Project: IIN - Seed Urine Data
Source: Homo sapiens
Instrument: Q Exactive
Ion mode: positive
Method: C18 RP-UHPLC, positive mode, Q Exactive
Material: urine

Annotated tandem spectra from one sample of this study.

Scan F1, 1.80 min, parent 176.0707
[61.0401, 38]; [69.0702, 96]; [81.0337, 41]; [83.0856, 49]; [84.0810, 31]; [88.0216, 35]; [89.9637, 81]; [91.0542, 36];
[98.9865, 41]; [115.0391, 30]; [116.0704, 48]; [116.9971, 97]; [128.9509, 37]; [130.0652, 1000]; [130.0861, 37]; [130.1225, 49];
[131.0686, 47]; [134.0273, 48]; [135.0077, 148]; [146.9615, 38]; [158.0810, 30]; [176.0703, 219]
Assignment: Likely formula C10H9NO2 ([M+H]+, ion C10H10NO2+). Estimated probability 0.91.
Peak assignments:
  81.0337 C5H5O+
  130.0652 C9H8N+
  176.0703 C10H10NO2+ (precursor)
Structure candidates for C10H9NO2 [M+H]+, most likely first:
  Indole-3-acetic acid, O=C(O)Cc1c[nH]c2ccccc12 (0.10)
  not listed (0.90)

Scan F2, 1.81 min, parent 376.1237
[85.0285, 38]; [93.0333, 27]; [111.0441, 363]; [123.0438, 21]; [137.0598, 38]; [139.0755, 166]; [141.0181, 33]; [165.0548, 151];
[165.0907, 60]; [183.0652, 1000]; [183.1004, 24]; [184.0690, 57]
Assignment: Likely formula C15H18O10 ([M+NH4]+, ion C15H22NO10+). Estimated probability 0.99.
Peak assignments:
  111.0441 C6H7O2+
  139.0755 C8H11O2+
  165.0548 C9H9O3+
  165.0907 C10H13O2+
  183.0652 C9H11O4+

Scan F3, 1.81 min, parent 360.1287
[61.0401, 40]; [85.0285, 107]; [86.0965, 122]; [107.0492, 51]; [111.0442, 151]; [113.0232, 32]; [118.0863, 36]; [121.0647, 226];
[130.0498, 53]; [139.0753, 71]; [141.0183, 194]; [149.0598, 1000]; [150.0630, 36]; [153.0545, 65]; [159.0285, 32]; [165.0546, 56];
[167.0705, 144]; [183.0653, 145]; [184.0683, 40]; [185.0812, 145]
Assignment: The ion is C15H22NO9+. Class: Organooxygen compounds. Estimated probability 0.98.
Peak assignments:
  85.0285 C4H5O2+
  107.0492 C7H7O+
  111.0442 C6H7O2+
  121.0647 C8H9O+
  139.0753 C8H11O2+
  141.0183 C6H5O4+
  149.0598 C9H9O2+
  153.0545 C8H9O3+
  165.0546 C9H9O3+
  167.0705 C9H11O3+
  183.0653 C9H11O4+
  185.0812 C9H13O4+

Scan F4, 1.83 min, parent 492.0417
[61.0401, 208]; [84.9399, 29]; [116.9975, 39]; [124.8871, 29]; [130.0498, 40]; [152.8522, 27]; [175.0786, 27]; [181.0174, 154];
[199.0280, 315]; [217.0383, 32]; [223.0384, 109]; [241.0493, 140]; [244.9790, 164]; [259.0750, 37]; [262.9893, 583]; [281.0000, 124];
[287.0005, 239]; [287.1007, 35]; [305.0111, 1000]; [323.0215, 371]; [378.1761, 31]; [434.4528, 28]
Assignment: Unknown.

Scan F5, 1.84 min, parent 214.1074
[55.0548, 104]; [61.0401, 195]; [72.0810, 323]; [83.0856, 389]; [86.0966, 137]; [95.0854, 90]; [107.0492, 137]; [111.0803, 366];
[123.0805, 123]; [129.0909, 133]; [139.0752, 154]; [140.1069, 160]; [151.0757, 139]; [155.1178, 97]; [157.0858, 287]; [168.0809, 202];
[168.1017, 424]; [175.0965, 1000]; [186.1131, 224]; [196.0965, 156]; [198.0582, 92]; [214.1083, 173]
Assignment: The ion is C10H16NO4+. Estimated probability 1.00.
Peak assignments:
  55.0548 C4H7+
  72.0810 C4H10N+
  83.0856 C6H11+
  86.0966 C5H12N+
  95.0854 C7H11+
  107.0492 C7H7O+
  111.0803 C7H11O+
  123.0805 C8H11O+
  129.0909 C7H13O2+
  139.0752 C8H11O2+
  140.1069 C8H14NO+
  151.0757 C9H11O2+
  157.0858 C8H13O3+
  168.1017 C9H14NO2+
  175.0965 C8H15O4+
  186.1131 C9H16NO3+
  196.0965 C10H14NO3+
  214.1083 C10H16NO4+ (precursor)

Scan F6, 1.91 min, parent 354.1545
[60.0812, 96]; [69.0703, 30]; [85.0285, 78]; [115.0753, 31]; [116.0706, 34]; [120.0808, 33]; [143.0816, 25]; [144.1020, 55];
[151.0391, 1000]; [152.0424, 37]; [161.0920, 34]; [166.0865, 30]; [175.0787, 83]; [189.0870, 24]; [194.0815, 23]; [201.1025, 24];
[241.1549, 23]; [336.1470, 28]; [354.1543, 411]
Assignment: The ion is C17H24NO7+. Estimated probability 0.98.
Peak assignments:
  60.0812 C3H10N+
  85.0285 C4H5O2+
  144.1020 C7H14NO2+
  151.0391 C8H7O3+
  354.1543 C17H24NO7+ (precursor)

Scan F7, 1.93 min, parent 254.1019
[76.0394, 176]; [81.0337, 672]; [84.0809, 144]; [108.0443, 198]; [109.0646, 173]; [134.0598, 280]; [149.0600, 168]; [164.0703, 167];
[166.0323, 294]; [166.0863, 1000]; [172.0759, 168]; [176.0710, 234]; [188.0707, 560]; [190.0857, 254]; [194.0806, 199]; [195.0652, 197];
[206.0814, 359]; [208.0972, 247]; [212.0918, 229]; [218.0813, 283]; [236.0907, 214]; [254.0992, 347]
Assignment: Likely formula C12H15NO5 ([M+H]+, ion C12H16NO5+). Class: Carboxylic acids and derivatives. Estimated probability 0.97.
Peak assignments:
  76.0394 C2H6NO2+
  81.0337 C5H5O+
  84.0809 C5H10N+
  108.0443 C6H6NO+
  109.0646 C7H9O+
  134.0598 C8H8NO+
  149.0600 C9H9O2+
  164.0703 C9H10NO2+
  166.0863 C9H12NO2+
  172.0759 C11H10NO+
  176.0710 C10H10NO2+
  188.0707 C11H10NO2+
  190.0857 C11H12NO2+
  194.0806 C10H12NO3+
  195.0652 C10H11O4+
  206.0814 C11H12NO3+
  208.0972 C11H14NO3+
  212.0918 C10H14NO4+
  218.0813 C12H12NO3+
  236.0907 C12H14NO4+
  254.0992 C12H16NO5+ (precursor)

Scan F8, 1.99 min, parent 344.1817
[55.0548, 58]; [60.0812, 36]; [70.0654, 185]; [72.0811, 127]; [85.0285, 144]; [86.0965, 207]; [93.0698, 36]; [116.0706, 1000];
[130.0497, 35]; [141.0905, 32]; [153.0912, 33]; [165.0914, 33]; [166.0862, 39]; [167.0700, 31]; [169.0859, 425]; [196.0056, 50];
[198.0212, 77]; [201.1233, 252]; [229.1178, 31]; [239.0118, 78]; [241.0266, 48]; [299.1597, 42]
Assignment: Likely formula C15H25N3O6 ([M+H]+, ion C15H26N3O6+). Class: Carboxylic acids and derivatives. Estimated probability 0.99.
Peak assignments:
  55.0548 C4H7+
  70.0654 C4H8N+
  72.0811 C4H10N+
  85.0285 C4H5O2+
  86.0965 C5H12N+
  116.0706 C5H10NO2+
  169.0859 C9H13O3+
  201.1233 C9H17N2O3+
  299.1597 C14H23N2O5+

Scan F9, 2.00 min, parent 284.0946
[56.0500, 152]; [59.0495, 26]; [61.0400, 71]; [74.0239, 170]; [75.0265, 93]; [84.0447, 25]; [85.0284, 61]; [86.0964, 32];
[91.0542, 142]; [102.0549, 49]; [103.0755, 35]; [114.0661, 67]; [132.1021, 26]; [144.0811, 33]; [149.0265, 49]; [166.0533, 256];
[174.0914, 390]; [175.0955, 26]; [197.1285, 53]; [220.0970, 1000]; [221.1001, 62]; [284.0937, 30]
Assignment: Likely formula C13H17NO4S ([M+H]+, ion C13H18NO4S+). Class: Carboxylic acids and derivatives. Estimated probability 0.99.
Peak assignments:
  56.0500 C3H6N+
  74.0239 C2H4NO2+
  75.0265 C3H7S+
  85.0284 C4H5O2+
  91.0542 C7H7+
  102.0549 C4H8NO2+
  149.0265 C5H9O3S+
  166.0533 C5H12NO3S+
  174.0914 C11H12NO+
  220.0970 C12H14NO3+
  284.0937 C13H18NO4S+ (precursor)
Structure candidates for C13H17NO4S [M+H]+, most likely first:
  4-methylsulfinyl-2-[(2-phenylacetyl)amino]butanoic acid, CS(=O)CCC(NC(=O)Cc1ccccc1)C(=O)O (in silico) (0.22)
  not listed (0.78)

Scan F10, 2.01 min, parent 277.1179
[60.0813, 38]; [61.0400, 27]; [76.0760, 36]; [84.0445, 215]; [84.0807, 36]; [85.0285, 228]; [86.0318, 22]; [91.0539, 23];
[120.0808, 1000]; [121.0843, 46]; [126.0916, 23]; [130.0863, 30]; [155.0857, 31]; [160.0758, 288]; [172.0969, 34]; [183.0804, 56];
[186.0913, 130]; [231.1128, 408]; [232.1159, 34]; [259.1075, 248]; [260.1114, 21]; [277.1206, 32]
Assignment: Likely formula C14H16N2O4 ([M+H]+, ion C14H17N2O4+). Class: Carboxylic acids and derivatives. Estimated probability 0.93.
Peak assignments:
  84.0445 C4H6NO+
  85.0285 C4H5O2+
  120.0808 C8H10N+
  160.0758 C10H10NO+
  183.0804 C13H11O+
  186.0913 C12H12NO+
  231.1128 C13H15N2O2+
  259.1075 C14H15N2O3+
  277.1206 C14H17N2O4+ (precursor)
Structure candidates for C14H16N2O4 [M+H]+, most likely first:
  3-(5-benzyl-3,6-dioxopiperazin-2-yl)propanoic acid, O=C(O)CCC1NC(=O)C(Cc2ccccc2)NC1=O (0.16)
  not listed (0.84)

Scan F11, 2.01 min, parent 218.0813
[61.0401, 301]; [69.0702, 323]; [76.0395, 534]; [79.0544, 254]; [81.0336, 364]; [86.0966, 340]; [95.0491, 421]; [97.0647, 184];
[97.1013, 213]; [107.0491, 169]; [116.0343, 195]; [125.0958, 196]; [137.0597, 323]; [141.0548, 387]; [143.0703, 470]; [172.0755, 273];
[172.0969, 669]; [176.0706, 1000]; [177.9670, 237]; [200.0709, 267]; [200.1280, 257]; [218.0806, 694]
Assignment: The ion is C12H12NO3+. Estimated probability 0.99.
Peak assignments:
  76.0395 C2H6NO2+
  79.0544 C6H7+
  81.0336 C5H5O+
  95.0491 C6H7O+
  97.0647 C6H9O+
  107.0491 C7H7O+
  116.0343 C4H6NO3+
  137.0597 C8H9O2+
  141.0548 C7H9O3+
  172.0755 C11H10NO+
  176.0706 C10H10NO2+
  200.0709 C12H10NO2+
  218.0806 C12H12NO3+ (precursor)

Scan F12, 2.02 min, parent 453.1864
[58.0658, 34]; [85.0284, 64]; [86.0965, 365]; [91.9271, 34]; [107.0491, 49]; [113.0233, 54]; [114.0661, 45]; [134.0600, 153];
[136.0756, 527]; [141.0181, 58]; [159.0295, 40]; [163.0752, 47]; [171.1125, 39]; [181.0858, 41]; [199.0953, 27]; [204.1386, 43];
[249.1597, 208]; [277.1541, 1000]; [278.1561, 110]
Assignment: Likely formula C21H28N2O9 ([M+H]+, ion C21H29N2O9+). Class: Organooxygen compounds. Estimated probability 0.97.
Peak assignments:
  85.0284 C4H5O2+
  86.0965 C5H12N+
  107.0491 C7H7O+
  113.0233 C5H5O3+
  134.0600 C8H8NO+
  136.0756 C8H10NO+
  141.0181 C6H5O4+
  163.0752 C10H11O2+
  181.0858 C10H13O3+
  204.1386 C13H18NO+
  249.1597 C14H21N2O2+
  277.1541 C15H21N2O3+
Structure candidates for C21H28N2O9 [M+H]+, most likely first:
  CC(C)CC1NC(=O)C(Cc2ccc(OC3OC(C(=O)O)C(O)C(O)C3O)cc2)NC1=O (in silico) (0.16)
  CCC(C)C1NC(=O)C(Cc2ccc(OC3OC(C(=O)O)C(O)C(O)C3O)cc2)NC1=O (in silico) (0.05)
  not listed (0.79)

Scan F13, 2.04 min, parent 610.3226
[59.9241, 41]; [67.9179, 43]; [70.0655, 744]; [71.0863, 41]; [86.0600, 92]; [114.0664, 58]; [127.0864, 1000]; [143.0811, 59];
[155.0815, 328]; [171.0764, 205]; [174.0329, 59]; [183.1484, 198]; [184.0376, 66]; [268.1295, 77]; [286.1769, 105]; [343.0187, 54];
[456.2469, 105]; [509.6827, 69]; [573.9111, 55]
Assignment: Likely formula C27H43N7O9 ([M+H]+, ion C27H44N7O9+). Estimated probability 0.91.
Peak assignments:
  70.0655 C4H8N+
  71.0863 C5H11+
  86.0600 C4H8NO+
  114.0664 C4H8N3O+
  127.0864 C6H11N2O+
  143.0811 C6H11N2O2+
  155.0815 C7H11N2O2+
  171.0764 C7H11N2O3+
  183.1484 C10H19N2O+
Structure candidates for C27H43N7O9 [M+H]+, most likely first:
  CC(C)CC(NC(=O)C1CCCN1C(=O)CNC(=O)C1CC(O)CN1C(=O)C1CCCN1C(=O)CN)C(=O)NCC(=O)O (in silico) (0.18)
  not listed (0.82)

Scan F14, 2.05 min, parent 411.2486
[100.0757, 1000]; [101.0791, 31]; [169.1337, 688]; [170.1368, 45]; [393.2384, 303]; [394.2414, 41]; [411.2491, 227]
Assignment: Ion formula probably C21H35N2O6+. Estimated probability 0.53.
Peak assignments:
  100.0757 C5H10NO+
  169.1337 C9H17N2O+
  393.2384 C21H33N2O5+
  411.2491 C21H35N2O6+ (precursor)

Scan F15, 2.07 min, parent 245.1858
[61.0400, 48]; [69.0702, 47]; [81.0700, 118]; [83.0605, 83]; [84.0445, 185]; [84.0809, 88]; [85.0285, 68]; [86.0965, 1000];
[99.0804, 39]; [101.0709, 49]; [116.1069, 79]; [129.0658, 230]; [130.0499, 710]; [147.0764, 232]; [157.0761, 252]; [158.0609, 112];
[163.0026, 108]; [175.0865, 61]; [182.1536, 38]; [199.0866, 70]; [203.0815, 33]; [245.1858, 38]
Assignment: Likely formula C12H24N2O3 ([M+H]+, ion C12H25N2O3+). Class: Carboxylic acids and derivatives. Estimated probability 0.94.
Peak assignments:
  69.0702 C5H9+
  81.0700 C6H9+
  83.0605 C4H7N2+
  84.0445 C4H6NO+
  84.0809 C5H10N+
  85.0285 C4H5O2+
  86.0965 C5H12N+
  101.0709 C4H9N2O+
  116.1069 C6H14NO+
  129.0658 C5H9N2O2+
  130.0499 C5H8NO3+
  147.0764 C5H11N2O3+
  245.1858 C12H25N2O3+ (precursor)

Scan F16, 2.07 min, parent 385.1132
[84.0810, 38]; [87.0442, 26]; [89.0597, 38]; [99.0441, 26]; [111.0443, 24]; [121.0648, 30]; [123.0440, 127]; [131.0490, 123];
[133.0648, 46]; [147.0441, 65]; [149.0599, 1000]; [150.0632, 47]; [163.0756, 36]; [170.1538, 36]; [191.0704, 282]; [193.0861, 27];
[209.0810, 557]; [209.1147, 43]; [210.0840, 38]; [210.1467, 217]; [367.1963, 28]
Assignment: The ion is C17H21O10+. Estimated probability 0.99.
Peak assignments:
  123.0440 C7H7O2+
  131.0490 C9H7O+
  133.0648 C9H9O+
  147.0441 C9H7O2+
  149.0599 C9H9O2+
  191.0704 C11H11O3+
  209.0810 C11H13O4+

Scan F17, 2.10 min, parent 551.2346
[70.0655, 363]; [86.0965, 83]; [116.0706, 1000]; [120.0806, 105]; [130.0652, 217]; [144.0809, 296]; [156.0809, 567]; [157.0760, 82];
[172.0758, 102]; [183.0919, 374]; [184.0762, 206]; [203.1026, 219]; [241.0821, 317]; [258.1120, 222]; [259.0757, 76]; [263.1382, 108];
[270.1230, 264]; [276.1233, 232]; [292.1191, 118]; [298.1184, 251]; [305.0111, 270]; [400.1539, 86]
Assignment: Likely formula C25H34N4O10 ([M+H]+, ion C25H35N4O10+). Estimated probability 0.91.
Peak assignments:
  70.0655 C4H8N+
  86.0965 C5H12N+
  116.0706 C5H10NO2+
  120.0806 C8H10N+
  130.0652 C9H8N+
  144.0809 C10H10N+
  156.0809 C11H10N+
  157.0760 C10H9N2+
  172.0758 C11H10NO+
  183.0919 C12H11N2+
  184.0762 C12H10NO+
  203.1026 C8H15N2O4+
  241.0821 C10H13N2O5+
  258.1120 C15H16NO3+
  259.0757 C18H11O2+
  263.1382 C14H19N2O3+
  270.1230 C15H16N3O2+
  276.1233 C15H18NO4+
  292.1191 C15H18NO5+
  298.1184 C16H16N3O3+
  305.0111 C8H7N3O10+•

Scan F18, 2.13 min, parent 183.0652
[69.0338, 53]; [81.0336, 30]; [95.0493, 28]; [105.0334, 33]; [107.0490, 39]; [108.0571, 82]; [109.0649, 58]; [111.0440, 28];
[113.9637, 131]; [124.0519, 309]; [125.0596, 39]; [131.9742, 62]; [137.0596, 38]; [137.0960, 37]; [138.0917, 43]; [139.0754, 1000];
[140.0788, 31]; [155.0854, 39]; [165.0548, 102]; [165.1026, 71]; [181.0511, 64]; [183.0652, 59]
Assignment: Likely formula C9H10O4 ([M+H]+, ion C9H11O4+). Estimated probability 0.99.
Peak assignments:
  69.0338 C4H5O+
  109.0649 C7H9O+
  124.0519 C7H8O2+•
  139.0754 C8H11O2+
  165.0548 C9H9O3+
  183.0652 C9H11O4+ (precursor)
Structure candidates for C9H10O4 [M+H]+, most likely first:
  Veratric acid, COc1ccc(C(=O)O)cc1OC (0.49)
  not listed (0.51)

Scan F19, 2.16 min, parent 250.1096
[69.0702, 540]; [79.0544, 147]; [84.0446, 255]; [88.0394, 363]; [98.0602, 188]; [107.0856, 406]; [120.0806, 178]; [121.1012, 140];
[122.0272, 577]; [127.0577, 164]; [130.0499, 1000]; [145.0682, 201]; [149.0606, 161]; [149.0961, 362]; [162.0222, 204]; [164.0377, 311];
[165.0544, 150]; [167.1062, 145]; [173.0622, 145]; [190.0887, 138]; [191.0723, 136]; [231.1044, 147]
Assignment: Likely formula C10H19NO4S ([M+H]+, ion C10H20NO4S+). Class: Carboxylic acids and derivatives. Estimated probability 0.93.
Peak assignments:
  69.0702 C5H9+
  79.0544 C6H7+
  84.0446 C4H6NO+
  88.0394 C3H6NO2+
  98.0602 C5H8NO+
  107.0856 C8H11+
  120.0806 C8H10N+
  121.1012 C9H13+
  122.0272 C3H8NO2S+
  127.0577 C7H11S+
  130.0499 C5H8NO3+
  145.0682 C7H13OS+
  149.0606 C9H9O2+
  149.0961 C10H13O+
  162.0222 C5H8NO3S+
  164.0377 C5H10NO3S+
  167.1062 C10H15O2+
  173.0622 C8H13O2S+
  190.0887 C8H16NO2S+

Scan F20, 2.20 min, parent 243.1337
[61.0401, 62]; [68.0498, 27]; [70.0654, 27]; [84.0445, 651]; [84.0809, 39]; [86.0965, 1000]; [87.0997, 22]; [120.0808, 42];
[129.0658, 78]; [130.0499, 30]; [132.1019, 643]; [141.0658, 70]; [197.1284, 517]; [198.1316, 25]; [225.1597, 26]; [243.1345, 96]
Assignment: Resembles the [M+H]+ spectrum of Pyroglutamylvaline (CC(C)C(NC(=O)C1CCC(=O)N1)C(=O)O, m/z 229.1183); the precursor differs by +CH2. So [M+H]+ of C11H18N2O4. Suggests one more CH2 (methylated form or homolog). The link is tentative.
Peak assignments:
  70.0654 C4H8N+
  84.0445 C4H6NO+
  84.0809 C5H10N+
  86.0965 C5H12N+
  129.0658 C5H9N2O2+
  132.1019 C6H14NO2+
  197.1284 C10H17N2O2+
  243.1345 C11H19N2O4+ (precursor)

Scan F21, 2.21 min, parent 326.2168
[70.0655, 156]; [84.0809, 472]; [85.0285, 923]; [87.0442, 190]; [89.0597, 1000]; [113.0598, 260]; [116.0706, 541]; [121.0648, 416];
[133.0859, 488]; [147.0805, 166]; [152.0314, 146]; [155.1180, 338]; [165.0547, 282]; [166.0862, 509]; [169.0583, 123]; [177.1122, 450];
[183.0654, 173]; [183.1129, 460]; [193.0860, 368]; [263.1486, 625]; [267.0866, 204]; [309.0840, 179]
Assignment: The ion is C14H32NO7+. Another ion of the same compound would help confirm this. Estimated probability 0.96.
Peak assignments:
  70.0655 C4H8N+
  84.0809 C5H10N+
  85.0285 C4H5O2+
  87.0442 C4H7O2+
  89.0597 C4H9O2+
  113.0598 C6H9O2+
  116.0706 C5H10NO2+
  121.0648 C8H9O+
  133.0859 C6H13O3+
  147.0805 C10H11O+
  165.0547 C9H9O3+
  166.0862 C9H12NO2+
  177.1122 C8H17O4+
  263.1486 C12H23O6+

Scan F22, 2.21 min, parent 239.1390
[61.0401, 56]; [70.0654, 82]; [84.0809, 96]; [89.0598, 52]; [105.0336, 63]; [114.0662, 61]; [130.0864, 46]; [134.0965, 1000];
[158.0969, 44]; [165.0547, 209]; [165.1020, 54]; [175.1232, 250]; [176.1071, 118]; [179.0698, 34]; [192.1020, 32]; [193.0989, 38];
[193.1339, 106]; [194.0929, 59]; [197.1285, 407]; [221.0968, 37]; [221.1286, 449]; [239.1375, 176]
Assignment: Likely formula C12H18N2O3 ([M+H]+, ion C12H19N2O3+). Class: Carboxylic acids and derivatives. Estimated probability 0.82.
Peak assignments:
  70.0654 C4H8N+
  84.0809 C5H10N+
  105.0336 C7H5O+
  130.0864 C6H12NO2+
  134.0965 C9H12N+
  158.0969 C11H12N+
  165.0547 C9H9O3+
  165.1020 C9H13N2O+
  175.1232 C11H15N2+
  176.1071 C11H14NO+
  193.1339 C11H17N2O+
  197.1285 C10H17N2O2+
  221.1286 C12H17N2O2+
  239.1375 C12H19N2O3+ (precursor)

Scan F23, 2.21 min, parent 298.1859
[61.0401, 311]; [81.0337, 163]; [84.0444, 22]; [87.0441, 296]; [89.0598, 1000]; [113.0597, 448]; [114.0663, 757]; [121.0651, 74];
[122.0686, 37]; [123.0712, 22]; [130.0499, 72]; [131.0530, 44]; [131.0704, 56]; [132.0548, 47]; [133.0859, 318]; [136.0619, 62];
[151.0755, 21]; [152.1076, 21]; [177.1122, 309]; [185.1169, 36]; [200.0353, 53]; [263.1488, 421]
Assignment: Likely formula C12H24O7 ([M+NH4]+, ion C12H28NO7+). Class: Organooxygen compounds. Estimated probability 0.95.
Peak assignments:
  81.0337 C5H5O+
  87.0441 C4H7O2+
  89.0598 C4H9O2+
  113.0597 C6H9O2+
  121.0651 C8H9O+
  131.0704 C6H11O3+
  133.0859 C6H13O3+
  177.1122 C8H17O4+
  263.1488 C12H23O6+
Structure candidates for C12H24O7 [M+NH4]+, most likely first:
  O=CCOCCOCCOCCOCCOCCO (0.15)
  1,4,7,10,13,16-hexaoxacyclooctadecan-2-ol, OC1COCCOCCOCCOCCOCCO1 (0.08)
  1,4,7,10,13-pentaoxacycloheptadecane-15,16-diol, OC1COCCOCCOCCOCCOCC1O (0.07)
  O=C(CCCO)OCCOCCOCCOCCO (in silico) (0.06)
  not listed (0.64)

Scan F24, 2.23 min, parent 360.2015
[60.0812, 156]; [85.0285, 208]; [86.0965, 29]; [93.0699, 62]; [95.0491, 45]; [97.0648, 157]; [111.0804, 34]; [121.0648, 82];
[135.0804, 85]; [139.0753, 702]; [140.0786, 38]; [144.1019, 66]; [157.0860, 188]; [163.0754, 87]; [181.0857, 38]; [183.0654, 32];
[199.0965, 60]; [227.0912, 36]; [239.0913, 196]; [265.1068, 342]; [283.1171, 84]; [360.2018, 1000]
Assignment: Likely formula C17H29NO7 ([M+H]+, ion C17H30NO7+). Class: Fatty Acyls. Estimated probability 0.93.
Peak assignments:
  60.0812 C3H10N+
  85.0285 C4H5O2+
  86.0965 C5H12N+
  93.0699 C7H9+
  95.0491 C6H7O+
  97.0648 C6H9O+
  111.0804 C7H11O+
  121.0648 C8H9O+
  135.0804 C9H11O+
  139.0753 C8H11O2+
  144.1019 C7H14NO2+
  157.0860 C8H13O3+
  163.0754 C10H11O2+
  181.0857 C10H13O3+
  183.0654 C9H11O4+
  199.0965 C10H15O4+
  227.0912 C11H15O5+
  265.1068 C14H17O5+
  283.1171 C14H19O6+
  360.2018 C17H30NO7+ (precursor)

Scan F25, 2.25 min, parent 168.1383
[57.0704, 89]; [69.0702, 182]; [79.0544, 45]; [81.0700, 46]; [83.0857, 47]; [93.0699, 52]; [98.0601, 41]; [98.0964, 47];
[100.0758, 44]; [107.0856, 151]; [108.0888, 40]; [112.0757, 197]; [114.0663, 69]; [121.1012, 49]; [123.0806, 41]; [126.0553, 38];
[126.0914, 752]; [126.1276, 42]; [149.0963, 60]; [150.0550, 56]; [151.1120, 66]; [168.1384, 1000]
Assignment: The ion is C10H18NO+. Estimated probability 1.00.
Peak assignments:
  57.0704 C4H9+
  69.0702 C5H9+
  79.0544 C6H7+
  81.0700 C6H9+
  83.0857 C6H11+
  93.0699 C7H9+
  98.0601 C5H8NO+
  98.0964 C6H12N+
  100.0758 C5H10NO+
  107.0856 C8H11+
  112.0757 C6H10NO+
  121.1012 C9H13+
  123.0806 C8H11O+
  126.0914 C7H12NO+
  126.1276 C8H16N+
  151.1120 C10H15O+
  168.1384 C10H18NO+ (precursor)
